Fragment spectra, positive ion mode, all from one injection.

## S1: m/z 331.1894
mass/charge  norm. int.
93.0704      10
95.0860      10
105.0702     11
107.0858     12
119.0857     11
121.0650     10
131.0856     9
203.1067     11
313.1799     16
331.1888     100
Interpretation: Level 3: related to the [M+H]+ ion of a known compound, CCCCC=CC=CC1=C(C=CCCCCC(=O)O)CCC1=O, with +O -H2 (+13.9793 Da). Formula C20H26O4, [M+H]+. The link is tentative. RT = 7.9 min.
Peak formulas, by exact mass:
- m/z 93.0704 C7H9+
- m/z 95.0860 C7H11+
- m/z 105.0702 C8H9+
- m/z 119.0857 C9H11+
- m/z 121.0650 C8H9O+
- m/z 131.0856 C10H11+
- m/z 203.1067 C13H15O2+
- m/z 313.1799 C20H25O3+
- m/z 331.1888 precursor

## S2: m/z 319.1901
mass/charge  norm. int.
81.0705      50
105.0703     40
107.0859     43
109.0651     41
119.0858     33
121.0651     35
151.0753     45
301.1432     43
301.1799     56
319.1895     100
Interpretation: The ion is C19H27O4+. RT = 8.0 min.
Peak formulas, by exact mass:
- m/z 81.0705 C6H9+
- m/z 105.0703 C8H9+
- m/z 107.0859 C8H11+
- m/z 109.0651 C7H9O+
- m/z 119.0858 C9H11+
- m/z 121.0651 C8H9O+
- m/z 151.0753 C9H11O2+
- m/z 301.1799 C19H25O3+
- m/z 319.1895 precursor

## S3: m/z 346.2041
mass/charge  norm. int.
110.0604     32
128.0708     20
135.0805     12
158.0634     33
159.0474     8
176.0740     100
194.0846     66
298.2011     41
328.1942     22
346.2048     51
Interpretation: Ion formula probably C17H32NO4S+. RT = 8.0 min.
Peak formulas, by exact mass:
- m/z 110.0604 C6H8NO+
- m/z 128.0708 C6H10NO2+
- m/z 135.0805 C9H11O+
- m/z 158.0634 C7H12NOS+
- m/z 159.0474 C7H11O2S+
- m/z 176.0740 C7H14NO2S+
- m/z 194.0846 C7H16NO3S+
- m/z 298.2011 C16H28NO4+
- m/z 328.1942 C17H30NO3S+
- m/z 346.2048 precursor

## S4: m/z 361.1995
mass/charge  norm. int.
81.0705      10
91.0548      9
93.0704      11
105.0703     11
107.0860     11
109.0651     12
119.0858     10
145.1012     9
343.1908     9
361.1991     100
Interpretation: Formula C21H28O5, ion [M+H]+. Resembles Cortisone (CC12CCC(=O)C=C1CCC1C2C(=O)CC2(C)C1CCC2(O)C(=O)CO) but not peak for peak; possibly an isomer. (Lipids and lipid-like molecules / Steroids and steroid derivatives). RT = 8.0 min.
Peak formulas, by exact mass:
- m/z 81.0705 C6H9+
- m/z 91.0548 C7H7+
- m/z 93.0704 C7H9+
- m/z 105.0703 C8H9+
- m/z 107.0860 C8H11+
- m/z 109.0651 C7H9O+
- m/z 119.0858 C9H11+
- m/z 145.1012 C11H13+
- m/z 361.1991 precursor

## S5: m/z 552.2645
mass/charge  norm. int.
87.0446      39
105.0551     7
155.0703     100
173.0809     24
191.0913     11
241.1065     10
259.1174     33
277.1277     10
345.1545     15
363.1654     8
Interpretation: The ion is C24H42NO13+. Likely class: Carboxylic acids and derivatives. RT = 8.1 min.
Peak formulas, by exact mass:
- m/z 87.0446 C4H7O2+
- m/z 105.0551 C4H9O3+
- m/z 155.0703 C8H11O3+
- m/z 173.0809 C8H13O4+
- m/z 191.0913 C8H15O5+
- m/z 241.1065 C12H17O5+
- m/z 259.1174 C12H19O6+
- m/z 277.1277 C12H21O7+
- m/z 345.1545 C16H25O8+
- m/z 363.1654 C16H27O9+

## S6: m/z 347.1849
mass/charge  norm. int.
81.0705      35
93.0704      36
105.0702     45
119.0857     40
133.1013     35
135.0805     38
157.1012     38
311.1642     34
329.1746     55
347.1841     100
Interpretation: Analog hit: 5-[2-(furan-3-yl)ethyl]-8a-(hydroxymethyl)-5,6-dimethyl-3,4,4a,6,7,8-hexahydronaphthalene-1-carboxylic acid | CC1CCC2(CO)C(C(=O)O)=CCCC2C1(C)CCc1ccoc1 | [M+H]+ | delta +13.9793 | +O -H2. That gives C20H26O5 ([M+H]+). The link is tentative. RT = 8.1 min.
Peak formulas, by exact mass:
- m/z 81.0705 C6H9+
- m/z 93.0704 C7H9+
- m/z 105.0702 C8H9+
- m/z 119.0857 C9H11+
- m/z 135.0805 C9H11O+
- m/z 157.1012 C12H13+
- m/z 311.1642 C20H23O3+
- m/z 329.1746 C20H25O4+
- m/z 347.1841 precursor

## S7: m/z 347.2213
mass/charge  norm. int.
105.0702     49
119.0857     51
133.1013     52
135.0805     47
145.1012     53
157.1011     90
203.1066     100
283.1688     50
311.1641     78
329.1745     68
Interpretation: The ion is C21H31O4+. RT = 8.2 min.
Peak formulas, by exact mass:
- m/z 105.0702 C8H9+
- m/z 119.0857 C9H11+
- m/z 135.0805 C9H11O+
- m/z 145.1012 C11H13+
- m/z 157.1011 C12H13+
- m/z 203.1066 C13H15O2+
- m/z 283.1688 C19H23O2+

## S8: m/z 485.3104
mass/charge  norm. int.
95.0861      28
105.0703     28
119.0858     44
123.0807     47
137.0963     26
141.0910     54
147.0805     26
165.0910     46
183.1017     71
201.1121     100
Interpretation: C26H45O8+; most likely C26H44O8 as [M+H]+. No structure assigned. RT = 8.2 min.
Peak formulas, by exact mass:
- m/z 95.0861 C7H11+
- m/z 105.0703 C8H9+
- m/z 119.0858 C9H11+
- m/z 123.0807 C8H11O+
- m/z 137.0963 C9H13O+
- m/z 141.0910 C8H13O2+
- m/z 147.0805 C10H11O+
- m/z 165.0910 C10H13O2+
- m/z 183.1017 C10H15O3+
- m/z 201.1121 C10H17O4+

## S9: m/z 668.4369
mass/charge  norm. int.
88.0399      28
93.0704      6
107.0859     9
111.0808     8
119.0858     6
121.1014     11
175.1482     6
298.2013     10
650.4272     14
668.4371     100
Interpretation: The ion is C36H62NO10+. RT = 8.3 min.
Peak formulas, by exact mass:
- m/z 88.0399 C3H6NO2+
- m/z 93.0704 C7H9+
- m/z 107.0859 C8H11+
- m/z 111.0808 C7H11O+
- m/z 119.0858 C9H11+
- m/z 175.1482 C13H19+
- m/z 298.2013 C16H28NO4+
- m/z 650.4272 C36H60NO9+
- m/z 668.4371 precursor

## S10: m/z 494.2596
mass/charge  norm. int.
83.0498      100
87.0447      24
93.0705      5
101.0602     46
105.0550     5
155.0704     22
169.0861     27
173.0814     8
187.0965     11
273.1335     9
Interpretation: C22H40NO11+; most likely C22H36O11 as [M+NH4]+. No structure assigned. Likely class: Carboxylic acids and derivatives. RT = 8.3 min.
Peak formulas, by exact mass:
- m/z 83.0498 C5H7O+
- m/z 87.0447 C4H7O2+
- m/z 93.0705 C7H9+
- m/z 101.0602 C5H9O2+
- m/z 105.0550 C4H9O3+
- m/z 155.0704 C8H11O3+
- m/z 169.0861 C9H13O3+
- m/z 173.0814 C8H13O4+
- m/z 187.0965 C9H15O4+
- m/z 273.1335 C13H21O6+

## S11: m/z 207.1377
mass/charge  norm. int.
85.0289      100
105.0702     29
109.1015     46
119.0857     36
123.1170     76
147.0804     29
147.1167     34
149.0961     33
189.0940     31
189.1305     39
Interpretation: Unknown. RT = 8.4 min

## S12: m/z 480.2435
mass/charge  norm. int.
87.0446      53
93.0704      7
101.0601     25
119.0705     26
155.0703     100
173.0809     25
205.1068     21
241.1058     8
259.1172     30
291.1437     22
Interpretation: C21H38NO11+; most likely C21H34O11 as [M+NH4]+. No structure assigned. RT = 8.4 min.
Peak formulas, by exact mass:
- m/z 87.0446 C4H7O2+
- m/z 93.0704 C7H9+
- m/z 101.0601 C5H9O2+
- m/z 119.0705 C5H11O3+
- m/z 155.0703 C8H11O3+
- m/z 173.0809 C8H13O4+
- m/z 205.1068 C9H17O5+
- m/z 259.1172 C12H19O6+
- m/z 291.1437 C13H23O7+

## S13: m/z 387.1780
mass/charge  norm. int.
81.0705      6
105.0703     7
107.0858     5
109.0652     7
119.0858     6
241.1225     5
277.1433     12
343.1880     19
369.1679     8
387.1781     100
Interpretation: C20H28NaO6+; most likely C20H28O6 as [M+Na]+. No structure assigned. RT = 8.5 min.
Peak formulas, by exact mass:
- m/z 81.0705 C6H9+
- m/z 105.0703 C8H9+
- m/z 107.0858 C8H11+
- m/z 109.0652 C7H9O+
- m/z 119.0858 C9H11+
- m/z 241.1225 C16H17O2+
- m/z 277.1433 C16H21O4+
- m/z 343.1880 C19H28NaO4+
- m/z 369.1679 C20H26NaO5+
- m/z 387.1781 precursor

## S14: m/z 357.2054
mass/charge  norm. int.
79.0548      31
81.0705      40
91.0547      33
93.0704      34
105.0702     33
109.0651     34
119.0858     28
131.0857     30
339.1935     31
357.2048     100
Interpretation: The ion is C22H29O4+. RT = 8.5 min.
Peak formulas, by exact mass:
- m/z 79.0548 C6H7+
- m/z 81.0705 C6H9+
- m/z 91.0547 C7H7+
- m/z 93.0704 C7H9+
- m/z 105.0702 C8H9+
- m/z 109.0651 C7H9O+
- m/z 119.0858 C9H11+
- m/z 131.0857 C10H11+
- m/z 357.2048 precursor

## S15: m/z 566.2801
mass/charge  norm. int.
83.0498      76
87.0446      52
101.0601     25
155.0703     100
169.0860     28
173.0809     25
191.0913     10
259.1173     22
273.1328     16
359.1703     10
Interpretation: C25H44NO13+; most likely C25H40O13 as [M+NH4]+. No structure assigned. Likely class: Carboxylic acids and derivatives. RT = 8.5 min.
Peak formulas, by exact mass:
- m/z 83.0498 C5H7O+
- m/z 87.0446 C4H7O2+
- m/z 101.0601 C5H9O2+
- m/z 155.0703 C8H11O3+
- m/z 169.0860 C9H13O3+
- m/z 173.0809 C8H13O4+
- m/z 191.0913 C8H15O5+
- m/z 259.1173 C12H19O6+
- m/z 273.1328 C13H21O6+
- m/z 359.1703 C17H27O8+

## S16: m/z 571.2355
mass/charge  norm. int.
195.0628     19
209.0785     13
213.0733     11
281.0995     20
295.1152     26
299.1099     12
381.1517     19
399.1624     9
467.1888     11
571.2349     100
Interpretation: C25H40NaO13+; most likely C25H40O13 as [M+Na]+. No structure assigned. Likely class: Carboxylic acids and derivatives. RT = 8.5 min.
Peak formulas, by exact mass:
- m/z 195.0628 C8H12NaO4+
- m/z 209.0785 C9H14NaO4+
- m/z 213.0733 C8H14NaO5+
- m/z 281.0995 C12H18NaO6+
- m/z 295.1152 C13H20NaO6+
- m/z 299.1099 C12H20NaO7+
- m/z 381.1517 C17H26NaO8+
- m/z 399.1624 C17H28NaO9+
- m/z 467.1888 C21H32NaO10+
- m/z 571.2349 precursor
Chance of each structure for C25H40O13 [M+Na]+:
- COC(=O)CC(C)OC(=O)CC(C)OC(=O)CC(C)OC(=O)CC(C)OC(=O)CC(C)OC(=O)CC(C)O (in silico), p=8%
- CCC(O)C(=O)OC(CC)C(=O)OC(CC)C(=O)OC(CC)C(=O)OC(CC)C(=O)OC(CC)C(=O)OC, p=5%
- something else, p=87%

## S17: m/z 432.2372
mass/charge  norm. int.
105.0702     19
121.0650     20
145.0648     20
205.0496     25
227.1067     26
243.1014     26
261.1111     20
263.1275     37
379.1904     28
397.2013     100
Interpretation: C24H34NO6+; most likely C24H30O6 as [M+NH4]+. No structure assigned. RT = 8.5 min.
Peak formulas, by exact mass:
- m/z 105.0702 C8H9+
- m/z 121.0650 C8H9O+
- m/z 145.0648 C10H9O+
- m/z 205.0496 C11H9O4+
- m/z 227.1067 C15H15O2+
- m/z 243.1014 C15H15O3+
- m/z 263.1275 C15H19O4+
- m/z 379.1904 C24H27O4+
- m/z 397.2013 C24H29O5+

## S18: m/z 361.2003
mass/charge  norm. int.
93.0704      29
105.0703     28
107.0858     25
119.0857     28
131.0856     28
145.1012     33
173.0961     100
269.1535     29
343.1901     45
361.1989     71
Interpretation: Unknown. RT = 8.6 min

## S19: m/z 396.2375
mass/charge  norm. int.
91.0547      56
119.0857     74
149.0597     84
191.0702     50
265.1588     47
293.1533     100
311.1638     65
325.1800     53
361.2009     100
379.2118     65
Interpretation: C21H34NO6+; most likely C21H30O6 as [M+NH4]+. No structure assigned. RT = 8.6 min.
Peak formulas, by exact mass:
- m/z 91.0547 C7H7+
- m/z 119.0857 C9H11+
- m/z 149.0597 C9H9O2+
- m/z 191.0702 C11H11O3+
- m/z 265.1588 C19H21O+
- m/z 293.1533 C20H21O2+
- m/z 311.1638 C20H23O3+
- m/z 325.1800 C21H25O3+
- m/z 361.2009 C21H29O5+
- m/z 379.2118 C21H31O6+

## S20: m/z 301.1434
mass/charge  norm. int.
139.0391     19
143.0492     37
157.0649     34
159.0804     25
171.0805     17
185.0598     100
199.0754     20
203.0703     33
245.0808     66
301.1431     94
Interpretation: The ion is C18H21O4+. RT = 8.7 min.
Peak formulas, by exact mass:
- m/z 139.0391 C7H7O3+
- m/z 143.0492 C10H7O+
- m/z 157.0649 C11H9O+
- m/z 159.0804 C11H11O+
- m/z 171.0805 C12H11O+
- m/z 185.0598 C12H9O2+
- m/z 199.0754 C13H11O2+
- m/z 203.0703 C12H11O3+
- m/z 245.0808 C14H13O4+
- m/z 301.1431 precursor

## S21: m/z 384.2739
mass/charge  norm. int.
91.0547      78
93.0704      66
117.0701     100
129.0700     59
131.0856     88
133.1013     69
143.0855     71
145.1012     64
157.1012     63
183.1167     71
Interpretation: The ion is C21H38NO5+. RT = 8.8 min.
Peak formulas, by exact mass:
- m/z 91.0547 C7H7+
- m/z 93.0704 C7H9+
- m/z 117.0701 C9H9+
- m/z 129.0700 C10H9+
- m/z 131.0856 C10H11+
- m/z 143.0855 C11H11+
- m/z 145.1012 C11H13+
- m/z 157.1012 C12H13+
- m/z 183.1167 C14H15+

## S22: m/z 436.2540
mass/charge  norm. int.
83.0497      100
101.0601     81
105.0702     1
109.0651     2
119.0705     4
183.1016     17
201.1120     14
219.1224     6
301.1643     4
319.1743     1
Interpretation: C20H38NO9+; most likely C20H34O9 as [M+NH4]+. No structure assigned. RT = 8.8 min.
Peak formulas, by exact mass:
- m/z 83.0497 C5H7O+
- m/z 101.0601 C5H9O2+
- m/z 119.0705 C5H11O3+
- m/z 183.1016 C10H15O3+
- m/z 201.1120 C10H17O4+
- m/z 219.1224 C10H19O5+

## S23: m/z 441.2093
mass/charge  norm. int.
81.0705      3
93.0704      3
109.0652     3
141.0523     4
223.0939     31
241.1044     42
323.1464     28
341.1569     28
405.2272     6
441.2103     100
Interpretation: C20H34NaO9+; most likely C20H34O9 as [M+Na]+. No structure assigned. RT = 8.8 min.
Peak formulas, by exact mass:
- m/z 81.0705 C6H9+
- m/z 93.0704 C7H9+
- m/z 109.0652 C7H9O+
- m/z 141.0523 C5H10NaO3+
- m/z 223.0939 C10H16NaO4+
- m/z 241.1044 C10H18NaO5+
- m/z 323.1464 C15H24NaO6+
- m/z 341.1569 C15H26NaO7+
- m/z 441.2103 precursor

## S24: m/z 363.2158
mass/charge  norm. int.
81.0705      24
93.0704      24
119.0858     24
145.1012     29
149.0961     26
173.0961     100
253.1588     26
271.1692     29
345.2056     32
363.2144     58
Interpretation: Tentative: Hydrocortisone (C21H30O5, [M+H]+), C12(C)CC(O)C3C(CCC4=CC(=O)CCC43C)C1CCC2(O)C(=O)CO, or a close isomer. Compound class: Lipids and lipid-like molecules > Steroids and steroid derivatives. RT = 8.8 min.
Peak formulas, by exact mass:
- m/z 81.0705 C6H9+
- m/z 93.0704 C7H9+
- m/z 119.0858 C9H11+
- m/z 145.1012 C11H13+
- m/z 173.0961 C12H13O+
- m/z 253.1588 C18H21O+
- m/z 363.2144 precursor

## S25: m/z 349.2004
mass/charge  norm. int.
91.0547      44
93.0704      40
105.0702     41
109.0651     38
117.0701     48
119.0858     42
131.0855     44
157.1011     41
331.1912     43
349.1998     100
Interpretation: C20H29O5+; most likely C20H28O5 as [M+H]+. No structure assigned. RT = 8.9 min.
Peak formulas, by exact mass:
- m/z 91.0547 C7H7+
- m/z 93.0704 C7H9+
- m/z 105.0702 C8H9+
- m/z 109.0651 C7H9O+
- m/z 117.0701 C9H9+
- m/z 119.0858 C9H11+
- m/z 131.0855 C10H11+
- m/z 157.1011 C12H13+
- m/z 331.1912 C20H27O4+
- m/z 349.1998 precursor

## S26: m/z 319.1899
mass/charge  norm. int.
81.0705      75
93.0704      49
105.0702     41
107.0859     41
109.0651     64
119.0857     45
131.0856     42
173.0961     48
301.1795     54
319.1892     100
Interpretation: The ion is C19H27O4+. RT = 8.9 min.
Peak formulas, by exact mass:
- m/z 81.0705 C6H9+
- m/z 93.0704 C7H9+
- m/z 105.0702 C8H9+
- m/z 107.0859 C8H11+
- m/z 109.0651 C7H9O+
- m/z 119.0857 C9H11+
- m/z 131.0856 C10H11+
- m/z 173.0961 C12H13O+
- m/z 301.1795 C19H25O3+
- m/z 319.1892 precursor

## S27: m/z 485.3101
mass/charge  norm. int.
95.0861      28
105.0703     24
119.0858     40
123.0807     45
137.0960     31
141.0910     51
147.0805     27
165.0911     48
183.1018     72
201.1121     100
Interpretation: C26H45O8+; most likely C26H44O8 as [M+H]+. No structure assigned. RT = 8.9 min.
Peak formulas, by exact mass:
- m/z 95.0861 C7H11+
- m/z 105.0703 C8H9+
- m/z 119.0858 C9H11+
- m/z 123.0807 C8H11O+
- m/z 137.0960 C9H13O+
- m/z 141.0910 C8H13O2+
- m/z 147.0805 C10H11O+
- m/z 165.0911 C10H13O2+
- m/z 183.1018 C10H15O3+
- m/z 201.1121 C10H17O4+

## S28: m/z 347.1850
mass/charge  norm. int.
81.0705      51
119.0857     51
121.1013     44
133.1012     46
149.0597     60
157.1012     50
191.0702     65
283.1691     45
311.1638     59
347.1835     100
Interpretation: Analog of 5-[2-(furan-3-yl)ethyl]-8a-(hydroxymethyl)-5,6-dimethyl-3,4,4a,6,7,8-hexahydronaphthalene-1-carboxylic acid (CC1CCC2(CO)C(C(=O)O)=CCCC2C1(C)CCc1ccoc1); mass difference +13.9793, +O -H2. Likely C20H26O5, observed as [M+H]+. Treat the relationship as a lead only. RT = 9.0 min.
Peak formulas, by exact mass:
- m/z 81.0705 C6H9+
- m/z 119.0857 C9H11+
- m/z 149.0597 C9H9O2+
- m/z 157.1012 C12H13+
- m/z 283.1691 C19H23O2+
- m/z 311.1638 C20H23O3+
- m/z 347.1835 precursor

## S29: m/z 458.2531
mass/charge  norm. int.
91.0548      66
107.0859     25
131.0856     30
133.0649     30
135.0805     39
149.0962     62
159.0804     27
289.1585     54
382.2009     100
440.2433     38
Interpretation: The ion is C26H36NO6+. RT = 9.0 min.
Peak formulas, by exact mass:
- m/z 91.0548 C7H7+
- m/z 107.0859 C8H11+
- m/z 131.0856 C10H11+
- m/z 133.0649 C9H9O+
- m/z 135.0805 C9H11O+
- m/z 149.0962 C10H13O+
- m/z 159.0804 C11H11O+
- m/z 382.2009 C23H28NO4+
- m/z 440.2433 C26H34NO5+

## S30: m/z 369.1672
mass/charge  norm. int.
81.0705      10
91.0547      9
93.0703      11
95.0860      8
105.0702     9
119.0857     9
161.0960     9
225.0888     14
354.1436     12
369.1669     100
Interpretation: C20H26NaO5+; most likely C20H26O5 as [M+Na]+. No structure assigned. RT = 9.1 min.
Peak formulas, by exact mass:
- m/z 81.0705 C6H9+
- m/z 91.0547 C7H7+
- m/z 93.0703 C7H9+
- m/z 95.0860 C7H11+
- m/z 105.0702 C8H9+
- m/z 119.0857 C9H11+
- m/z 161.0960 C11H13O+
- m/z 225.0888 C13H14NaO2+
- m/z 354.1436 C19H23NaO5+•
- m/z 369.1669 precursor

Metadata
Source given for the study: environmental samples
MS platform: Q Exactive
Sample: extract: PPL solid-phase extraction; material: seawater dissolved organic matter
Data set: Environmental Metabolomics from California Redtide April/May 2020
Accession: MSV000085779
